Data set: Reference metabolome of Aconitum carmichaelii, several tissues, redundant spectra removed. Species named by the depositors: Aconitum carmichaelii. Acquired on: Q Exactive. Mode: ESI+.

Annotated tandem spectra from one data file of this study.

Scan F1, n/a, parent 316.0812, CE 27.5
95.0496 8 C6H7O+
110.0602 5 C6H8NO+
123.0314 9
123.0440 5 C7H7O2+
151.0263 13 C7H5NO3+•
151.0387 46 C8H7O3+
166.0497 100 C8H8NO3+
169.0367 24 C7H7NO4+•
192.0288 16 C9H6NO4+
316.0809 80 precursor
Interpretation: Tentative composition C16H14NO6+.

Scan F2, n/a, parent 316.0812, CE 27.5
125.0597 10 C7H9O2+
137.0231 12 C7H5O3+
150.0547 3
152.0704 27 C8H10NO2+
180.0652 100 C9H10NO3+
181.0685 3
206.0446 8 C10H8NO4+
270.0754 2
298.0705 3
316.0810 58 precursor
Interpretation: C16H14NO6+; most likely C16H13NO6 as [M+H]+. No structure assigned.

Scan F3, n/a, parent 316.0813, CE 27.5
171.0313 3
185.0468 5
196.0392 6
200.0701 3
213.0418 11 C12H7NO3+•
228.0652 24 C13H10NO3+ (C3H4O3 lost)
256.0601 16 C14H10NO4+ (C2H4O2 lost)
284.0549 100 C15H10NO5+ (CH4O lost)
285.0582 5
316.0813 4 precursor
Interpretation: C16H14NO6+; most likely C16H13NO6 as [M+H]+. No structure assigned.
